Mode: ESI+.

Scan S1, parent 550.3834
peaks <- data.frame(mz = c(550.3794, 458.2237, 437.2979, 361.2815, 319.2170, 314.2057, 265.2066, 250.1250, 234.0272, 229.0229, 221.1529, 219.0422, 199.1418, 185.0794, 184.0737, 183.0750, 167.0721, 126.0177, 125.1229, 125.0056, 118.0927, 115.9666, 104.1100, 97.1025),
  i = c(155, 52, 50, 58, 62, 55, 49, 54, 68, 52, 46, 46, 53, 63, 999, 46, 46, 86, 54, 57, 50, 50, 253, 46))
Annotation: Ion C28H57NO7P+, likely [M+H]+ of C28H56NO7P; structure open. Likely class: Glycerophospholipids. Confidence 0.99. tR 7.4 min.
Assigned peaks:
221.1529: C14H21O2+
219.0422: C8H12O5P+
184.0737: C5H15NO4P+
126.0177: C5H4NO3+
97.1025: C7H13+

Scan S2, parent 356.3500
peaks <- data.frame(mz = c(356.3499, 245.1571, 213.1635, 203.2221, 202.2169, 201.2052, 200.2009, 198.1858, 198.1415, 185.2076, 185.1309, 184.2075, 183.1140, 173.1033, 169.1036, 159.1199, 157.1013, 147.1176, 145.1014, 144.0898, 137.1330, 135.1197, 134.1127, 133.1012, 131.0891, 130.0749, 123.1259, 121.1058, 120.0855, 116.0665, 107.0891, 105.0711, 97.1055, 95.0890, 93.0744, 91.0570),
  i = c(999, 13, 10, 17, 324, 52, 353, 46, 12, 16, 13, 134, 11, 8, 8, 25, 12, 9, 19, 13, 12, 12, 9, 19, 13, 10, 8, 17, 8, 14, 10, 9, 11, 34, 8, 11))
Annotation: Ion formula C22H46NO2+; adduct and structure open. Confidence 0.98. tR 4.8 min.
Assigned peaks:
356.3499: C22H46NO2+ (precursor)
202.2169: C12H28NO+
200.2009: C12H26NO+
198.1858: C12H24NO+
184.2075: C12H26N+
133.1012: C10H13+

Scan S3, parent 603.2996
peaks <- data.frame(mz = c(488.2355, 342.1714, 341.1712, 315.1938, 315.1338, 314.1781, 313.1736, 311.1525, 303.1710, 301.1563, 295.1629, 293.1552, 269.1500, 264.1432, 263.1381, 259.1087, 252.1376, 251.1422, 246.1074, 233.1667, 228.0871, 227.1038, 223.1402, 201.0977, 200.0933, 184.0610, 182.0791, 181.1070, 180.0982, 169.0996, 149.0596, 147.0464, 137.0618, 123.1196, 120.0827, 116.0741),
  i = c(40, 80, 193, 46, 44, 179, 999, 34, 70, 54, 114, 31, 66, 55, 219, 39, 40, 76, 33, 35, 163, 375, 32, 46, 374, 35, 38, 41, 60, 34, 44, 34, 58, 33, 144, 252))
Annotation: Ion C30H43N4O9+, likely [M+H]+ of C30H42N4O9; structure open. Confidence 0.90. tR 4.6 min.
Assigned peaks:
342.1714: C20H24NO4+
341.1712: C16H25N2O6+
315.1338: C17H19N2O4+
303.1710: C17H23N2O3+
301.1563: C17H21N2O3+
295.1629: C10H23N4O6+
269.1500: C13H21N2O4+
263.1381: C14H19N2O3+
252.1376: C17H18NO+
228.0871: C10H14NO5+
227.1038: C10H15N2O4+
200.0933: C9H14NO4+
181.1070: C7H17O5+
180.0982: C5H14N3O4+
149.0596: C9H9O2+

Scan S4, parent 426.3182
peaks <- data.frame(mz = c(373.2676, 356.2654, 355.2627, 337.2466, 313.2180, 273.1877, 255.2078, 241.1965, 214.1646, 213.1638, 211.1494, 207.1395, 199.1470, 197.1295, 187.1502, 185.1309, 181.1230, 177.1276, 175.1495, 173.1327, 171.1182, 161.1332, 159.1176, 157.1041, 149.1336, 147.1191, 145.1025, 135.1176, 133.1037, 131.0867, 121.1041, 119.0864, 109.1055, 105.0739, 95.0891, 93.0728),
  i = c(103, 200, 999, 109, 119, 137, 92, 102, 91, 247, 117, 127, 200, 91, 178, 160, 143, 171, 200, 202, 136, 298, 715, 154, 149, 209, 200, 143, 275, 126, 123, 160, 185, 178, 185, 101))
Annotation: Ion formula C24H44NO5+; adduct and structure open. Likely class: Steroids and steroid derivatives. Confidence 1.00. tR 5.0 min.
Assigned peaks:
355.2627: C24H35O2+
313.2180: C21H29O2+
213.1638: C16H21+
211.1494: C16H19+
207.1395: C13H19O2+
199.1470: C15H19+
181.1230: C11H17O2+
177.1276: C12H17O+
175.1495: C13H19+
173.1327: C13H17+
171.1182: C13H15+
161.1332: C12H17+
159.1176: C12H15+
149.1336: C11H17+
145.1025: C11H13+
135.1176: C10H15+
131.0867: C10H11+
119.0864: C9H11+

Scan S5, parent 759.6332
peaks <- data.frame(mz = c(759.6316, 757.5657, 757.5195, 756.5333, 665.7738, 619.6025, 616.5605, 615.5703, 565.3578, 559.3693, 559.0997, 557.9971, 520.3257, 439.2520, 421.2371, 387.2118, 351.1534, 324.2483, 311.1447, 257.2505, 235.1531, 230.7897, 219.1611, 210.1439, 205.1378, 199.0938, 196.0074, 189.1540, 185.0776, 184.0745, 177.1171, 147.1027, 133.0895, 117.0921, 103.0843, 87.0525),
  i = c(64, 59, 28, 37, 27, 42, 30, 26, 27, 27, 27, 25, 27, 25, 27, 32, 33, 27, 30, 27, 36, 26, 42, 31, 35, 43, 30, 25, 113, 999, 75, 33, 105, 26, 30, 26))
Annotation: Fragments are those of a sphingomyelin. Mass fits SM 38:1;O2, C43H87N2O6P, as [M+H]+. Only the total of carbons and double bonds is known. tR 9.4 min.
Assigned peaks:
759.6316: C43H88N2O6P+ (precursor)
184.0745: C5H15NO4P+

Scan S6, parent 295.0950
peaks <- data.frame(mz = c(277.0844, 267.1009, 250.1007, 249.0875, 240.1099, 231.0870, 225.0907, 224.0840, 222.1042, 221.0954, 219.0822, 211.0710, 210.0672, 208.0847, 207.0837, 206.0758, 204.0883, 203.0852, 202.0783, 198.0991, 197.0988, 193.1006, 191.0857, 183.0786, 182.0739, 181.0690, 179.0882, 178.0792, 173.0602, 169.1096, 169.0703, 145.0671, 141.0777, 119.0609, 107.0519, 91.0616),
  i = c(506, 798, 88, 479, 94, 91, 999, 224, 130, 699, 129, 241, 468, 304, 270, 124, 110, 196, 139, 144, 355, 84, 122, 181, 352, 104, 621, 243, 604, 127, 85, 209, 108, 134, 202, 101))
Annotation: Ion formula C18H15O4+; adduct and structure open. Confidence 0.97. tR 4.1 min.
Assigned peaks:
277.0844: C18H13O3+
267.1009: C17H15O3+
225.0907: C15H13O2+
224.0840: C15H12O2+•
222.1042: C16H14O+•
221.0954: C16H13O+
219.0822: C16H11O+
210.0672: C14H10O2+•
203.0852: C16H11+
202.0783: C16H10+•
193.1006: C15H13+
191.0857: C15H11+
182.0739: C13H10O+•
178.0792: C14H10+•
173.0602: C11H9O2+

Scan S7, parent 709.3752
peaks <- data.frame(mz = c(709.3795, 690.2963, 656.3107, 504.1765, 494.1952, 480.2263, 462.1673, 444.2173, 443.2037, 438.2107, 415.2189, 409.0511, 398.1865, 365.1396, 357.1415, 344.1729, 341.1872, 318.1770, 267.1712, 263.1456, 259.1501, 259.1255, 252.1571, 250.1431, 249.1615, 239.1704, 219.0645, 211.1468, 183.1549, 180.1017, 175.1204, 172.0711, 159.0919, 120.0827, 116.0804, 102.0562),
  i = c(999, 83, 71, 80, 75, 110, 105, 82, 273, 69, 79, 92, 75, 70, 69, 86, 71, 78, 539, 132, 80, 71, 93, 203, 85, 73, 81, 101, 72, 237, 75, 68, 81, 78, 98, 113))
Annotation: Formula only (level 4): C40H46F2N8O2, [M+H]+. tR 3.9 min.
Assigned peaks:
709.3795: C40H47F2N8O2+ (precursor)
504.1765: C33H24F2NO2+
494.1952: C32H26F2NO2+
480.2263: C31H28F2N3+
398.1865: C25H24N3O2+
318.1770: C18H22F2N3+
263.1456: C16H20FO2+
249.1615: C14H21N2O2+
219.0645: C8H7N6O2+
211.1468: C6H17F2N6+
183.1549: C12H20F+
175.1204: C6H15N4O2+
120.0827: C5H11FNO+
102.0562: C4H8NO2+

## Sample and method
Sample origin: Mus musculus
Mass spectrometer: maXis 4G
Preparation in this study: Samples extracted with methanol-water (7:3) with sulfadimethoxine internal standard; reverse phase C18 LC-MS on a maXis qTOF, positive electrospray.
Extract: methanol-water (7:3)
Treatment: taurocholic acid gavage
Material: feces
Project: Bile acids gavage experiment
